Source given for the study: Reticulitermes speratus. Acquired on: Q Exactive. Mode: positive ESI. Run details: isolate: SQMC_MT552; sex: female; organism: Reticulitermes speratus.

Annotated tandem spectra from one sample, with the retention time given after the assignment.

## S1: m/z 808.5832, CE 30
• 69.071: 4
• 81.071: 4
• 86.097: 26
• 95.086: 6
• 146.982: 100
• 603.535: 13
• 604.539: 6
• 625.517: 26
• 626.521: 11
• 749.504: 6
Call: The ion is C44H84NNaO8P+. Class: Glycerophospholipids. Confidence 0.99. RT = 2097 s.
Annotated peaks: 69.071 C5H9+; 81.071 C6H9+; 86.097 C5H12N+; 95.086 C7H11+; 146.982 C2H5NaO4P+; 603.535 C37H72NaO4+

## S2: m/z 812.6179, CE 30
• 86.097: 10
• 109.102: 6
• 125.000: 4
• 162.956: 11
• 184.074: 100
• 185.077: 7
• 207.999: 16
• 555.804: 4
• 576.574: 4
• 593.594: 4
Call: Fragments are those of a phosphatidylcholine. Mass fits PC 38:3, C46H86NO8P, as [M+H]+. Sum composition; the individual chains are not resolved. RT = 2121 s.
Annotated peaks: 86.097 C5H12N+; 109.102 C8H13+; 125.000 C2H6O4P+; 184.074 C5H15NO4P+; 576.574 C38H74NO2+

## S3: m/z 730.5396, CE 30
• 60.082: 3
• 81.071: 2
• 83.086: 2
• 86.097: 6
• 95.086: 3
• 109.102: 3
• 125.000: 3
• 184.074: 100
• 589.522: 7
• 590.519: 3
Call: The ion is C40H77NO8P+. Class: Glycerophospholipids. Confidence 1.00. RT = 2062 s.
Annotated peaks: 86.097 C5H12N+; 184.074 C5H15NO4P+; 589.522 C38H69O4+ (C2H8NO4P lost)

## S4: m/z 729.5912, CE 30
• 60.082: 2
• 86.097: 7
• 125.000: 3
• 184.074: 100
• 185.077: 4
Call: Level 3: SM 36:2;O2 | C41H81N2O6P | [M+H]+. RT = 2024 s.
Annotated peaks: 86.097 C5H12N+; 184.074 C5H15NO4P+

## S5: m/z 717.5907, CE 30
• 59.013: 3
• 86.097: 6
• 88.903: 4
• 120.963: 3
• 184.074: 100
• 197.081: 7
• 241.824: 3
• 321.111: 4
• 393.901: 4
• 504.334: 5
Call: sphingomyelin; SM 35:1;O2; C40H81N2O6P; [M+H]+. RT = 1972 s.
Annotated peaks: 86.097 C5H12N+; 184.074 C5H15NO4P+

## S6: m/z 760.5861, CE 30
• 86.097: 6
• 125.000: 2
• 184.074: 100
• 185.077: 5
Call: Lipid: PC 34:1 (C42H82NO8P, [M+H]+). RT = 2052 s.
Annotated peaks: 86.097 C5H12N+; 184.074 C5H15NO4P+

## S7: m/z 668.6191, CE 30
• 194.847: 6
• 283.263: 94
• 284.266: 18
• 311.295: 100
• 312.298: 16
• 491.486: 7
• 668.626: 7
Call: Ion formula probably C41H82NO5+. RT = 1984 s.
Annotated peaks: 283.263 C18H35O2+; 311.295 C20H39O2+; 668.626 C41H82NO5+ (precursor)

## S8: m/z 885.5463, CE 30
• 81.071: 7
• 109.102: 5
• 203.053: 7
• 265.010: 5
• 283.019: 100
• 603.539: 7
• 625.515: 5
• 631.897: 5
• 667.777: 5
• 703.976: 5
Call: Ion C45H83NaO13P+, likely [M+Na]+ of C45H83O13P; structure open. Class: Glycerophospholipids. Confidence 0.95. RT = 1990 s.
Annotated peaks: 81.071 C6H9+; 109.102 C8H13+; 203.053 C6H12NaO6+; 265.010 C6H11NaO8P+; 283.019 C6H13NaO9P+

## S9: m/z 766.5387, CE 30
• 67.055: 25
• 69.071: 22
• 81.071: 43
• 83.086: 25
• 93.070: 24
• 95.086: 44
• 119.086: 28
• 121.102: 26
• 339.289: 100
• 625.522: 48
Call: [M+H]+ of PE 38:5, C43H76NO8P (rule-based lipid annotation). Sum composition; the individual chains are not resolved. RT = 2026 s.
Annotated peaks: 67.055 C5H7+; 69.071 C5H9+; 81.071 C6H9+; 83.086 C6H11+; 93.070 C7H9+; 95.086 C7H11+; 119.086 C9H11+; 121.102 C9H13+; 625.522 C41H69O4+ (C2H8NO4P lost)

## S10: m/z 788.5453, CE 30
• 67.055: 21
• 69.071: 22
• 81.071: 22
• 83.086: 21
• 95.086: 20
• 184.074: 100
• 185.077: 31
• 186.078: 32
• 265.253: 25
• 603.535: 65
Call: Fragments are those of a phosphatidylserine. Mass fits PS 36:2, C42H78NO10P, as [M+H]+. RT = 2000 s.
Annotated peaks: 67.055 C5H7+; 69.071 C5H9+; 81.071 C6H9+; 83.086 C6H11+; 95.086 C7H11+; 265.253 C18H33O+

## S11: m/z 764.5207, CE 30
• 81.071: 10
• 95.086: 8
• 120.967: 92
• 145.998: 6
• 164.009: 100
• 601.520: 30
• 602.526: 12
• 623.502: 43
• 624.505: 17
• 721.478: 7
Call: Ion C41H76NNaO8P+, likely [M+Na]+ of C41H76NO8P; structure open. Class: Glycerophospholipids. Confidence 0.94. RT = 2038 s.
Annotated peaks: 81.071 C6H9+; 95.086 C7H11+; 145.998 C2H6NNaO3P+; 164.009 C2H8NNaO4P+; 623.502 C39H68NaO4+ (C2H8NO4P lost)

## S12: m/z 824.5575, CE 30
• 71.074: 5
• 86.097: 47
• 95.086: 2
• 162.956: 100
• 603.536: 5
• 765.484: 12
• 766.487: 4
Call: [M+K]+ of PC 36:2, C44H84NO8P. This ion alone may not settle the call. Confidence 0.90. RT = 2097 s.
Annotated peaks: 86.097 C5H12N+; 162.956 C2H5KO4P+; 603.536 C39H71O4+; 765.484 C41H75KO8P+ (C3H9N lost)

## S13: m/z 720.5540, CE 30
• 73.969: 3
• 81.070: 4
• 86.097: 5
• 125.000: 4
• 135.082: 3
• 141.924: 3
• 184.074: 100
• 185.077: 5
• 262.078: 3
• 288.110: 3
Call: Lipid: PC 31:0 (C39H78NO8P, [M+H]+). Only the total of carbons and double bonds is known. RT = 1968 s.
Annotated peaks: 86.097 C5H12N+; 125.000 C2H6O4P+; 184.074 C5H15NO4P+

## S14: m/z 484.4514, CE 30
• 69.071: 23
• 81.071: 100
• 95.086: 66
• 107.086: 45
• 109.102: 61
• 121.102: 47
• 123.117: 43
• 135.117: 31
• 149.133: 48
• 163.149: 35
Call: The ion is C33H58NO+. Class: Prenol lipids. Confidence 0.92. RT = 2026 s.
Annotated peaks: 69.071 C5H9+; 81.071 C6H9+; 95.086 C7H11+; 107.086 C8H11+; 109.102 C8H13+; 121.102 C9H13+; 123.117 C9H15+; 135.117 C10H15+; 149.133 C11H17+; 163.149 C12H19+

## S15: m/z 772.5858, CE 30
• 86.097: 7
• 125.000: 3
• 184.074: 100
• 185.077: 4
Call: The ion is C43H83NO8P+. Class: Glycerophospholipids. Confidence 1.00. RT = 2032 s.
Annotated peaks: 86.097 C5H12N+; 184.074 C5H15NO4P+

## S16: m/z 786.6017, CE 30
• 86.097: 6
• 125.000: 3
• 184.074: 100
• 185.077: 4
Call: Fragments are those of a phosphatidylcholine. Mass fits PC 36:2, C44H84NO8P, as [M+H]+. RT = 2097 s.
Annotated peaks: 86.097 C5H12N+; 184.074 C5H15NO4P+

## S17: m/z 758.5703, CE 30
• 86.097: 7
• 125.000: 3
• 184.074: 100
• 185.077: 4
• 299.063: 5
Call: Fragments are those of a phosphatidylcholine. Mass fits PC 34:2, C42H80NO8P, as [M+H]+. RT = 1958 s.
Annotated peaks: 86.097 C5H12N+; 184.074 C5H15NO4P+

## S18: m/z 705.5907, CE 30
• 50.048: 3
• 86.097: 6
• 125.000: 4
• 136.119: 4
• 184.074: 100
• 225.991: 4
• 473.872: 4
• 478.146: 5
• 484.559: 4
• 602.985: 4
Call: SM 34:0;O2, C39H81N2O6P, [M+H]+; sphingomyelin by its class-specific fragments. Only the total of carbons and double bonds is known. RT = 1973 s.
Annotated peaks: 86.097 C5H12N+; 184.074 C5H15NO4P+

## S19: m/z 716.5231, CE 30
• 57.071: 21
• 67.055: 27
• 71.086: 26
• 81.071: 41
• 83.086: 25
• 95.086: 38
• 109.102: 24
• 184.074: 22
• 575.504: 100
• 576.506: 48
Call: The ion is C39H75NO8P+. Class: Glycerophospholipids. Confidence 0.96. RT = 2019 s.
Annotated peaks: 57.071 C4H9+; 67.055 C5H7+; 71.086 C5H11+; 81.071 C6H9+; 83.086 C6H11+; 95.086 C7H11+; 109.102 C8H13+; 184.074 C5H15NO4P+; 575.504 C37H67O4+ (C2H8NO4P lost)

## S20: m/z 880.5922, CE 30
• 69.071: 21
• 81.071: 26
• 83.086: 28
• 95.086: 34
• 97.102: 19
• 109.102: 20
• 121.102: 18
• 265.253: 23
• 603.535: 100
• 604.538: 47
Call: phosphatidylinositol; PI 36:2; C45H83O13P; [M+NH4]+. RT = 1967 s.
Annotated peaks: 69.071 C5H9+; 81.071 C6H9+; 83.086 C6H11+; 95.086 C7H11+; 97.102 C7H13+; 109.102 C8H13+; 121.102 C9H13+; 265.253 C18H33O+; 603.535 C39H71O4+

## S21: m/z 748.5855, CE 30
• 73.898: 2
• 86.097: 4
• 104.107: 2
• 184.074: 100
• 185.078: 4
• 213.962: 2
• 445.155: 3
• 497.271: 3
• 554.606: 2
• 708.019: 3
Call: phosphatidylcholine; PC 33:0; C41H82NO8P; [M+H]+. Sum composition; the individual chains are not resolved. RT = 2112 s.
Annotated peaks: 86.097 C5H12N+; 184.074 C5H15NO4P+

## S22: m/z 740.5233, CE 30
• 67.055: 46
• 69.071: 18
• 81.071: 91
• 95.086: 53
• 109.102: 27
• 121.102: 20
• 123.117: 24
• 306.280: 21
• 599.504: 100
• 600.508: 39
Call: Lipid: PE 36:4 (C41H74NO8P, [M+H]+). Sum composition; the individual chains are not resolved. RT = 1938 s.
Annotated peaks: 67.055 C5H7+; 69.071 C5H9+; 81.071 C6H9+; 95.086 C7H11+; 109.102 C8H13+; 121.102 C9H13+; 123.117 C9H15+; 306.280 C20H36NO+; 599.504 C39H67O4+ (C2H8NO4P lost)

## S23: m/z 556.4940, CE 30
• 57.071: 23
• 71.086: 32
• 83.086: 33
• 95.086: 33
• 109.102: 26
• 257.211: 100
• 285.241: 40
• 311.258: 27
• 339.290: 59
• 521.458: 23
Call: DG 12:0_18:1, C33H62O5, [M+NH4]+; diacylglycerol by its class-specific fragments. Double-bond positions are not determined. RT = 2075 s.
Annotated peaks: 57.071 C4H9+; 71.086 C5H11+; 83.086 C6H11+; 95.086 C7H11+; 109.102 C8H13+; 257.211 C15H29O3+; 339.290 C21H39O3+; 521.458 C33H61O4+ (H2O + NH3 lost)

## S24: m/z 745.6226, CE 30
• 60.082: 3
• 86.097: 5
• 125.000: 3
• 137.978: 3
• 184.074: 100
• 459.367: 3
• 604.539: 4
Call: Lipid: SM 37:1;O2 (C42H85N2O6P, [M+H]+). RT = 2118 s.
Annotated peaks: 86.097 C5H12N+; 184.074 C5H15NO4P+

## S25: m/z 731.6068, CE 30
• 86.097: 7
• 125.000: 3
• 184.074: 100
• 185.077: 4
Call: Level 3: SM 36:1;O2 | C41H83N2O6P | [M+H]+. Only the total of carbons and double bonds is known. RT = 2077 s.
Annotated peaks: 86.097 C5H12N+; 184.074 C5H15NO4P+

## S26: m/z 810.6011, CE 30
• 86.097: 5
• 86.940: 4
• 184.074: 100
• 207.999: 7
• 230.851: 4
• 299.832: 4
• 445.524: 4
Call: Level 3: PC 38:4 | C46H84NO8P | [M+H]+. Sum composition; the individual chains are not resolved. RT = 2060 s.
Annotated peaks: 86.097 C5H12N+; 184.074 C5H15NO4P+

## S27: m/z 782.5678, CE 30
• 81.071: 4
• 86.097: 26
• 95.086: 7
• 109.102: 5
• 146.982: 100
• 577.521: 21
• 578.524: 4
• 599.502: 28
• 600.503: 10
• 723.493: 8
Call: [M+Na]+ of PC 34:1, C42H82NO8P. Confidence 0.92. RT = 2079 s.
Annotated peaks: 81.071 C6H9+; 86.097 C5H12N+; 95.086 C7H11+; 109.102 C8H13+; 146.982 C2H5NaO4P+; 577.521 C37H69O4+; 599.502 C37H68NaO4+ (C5H14NO4P lost)
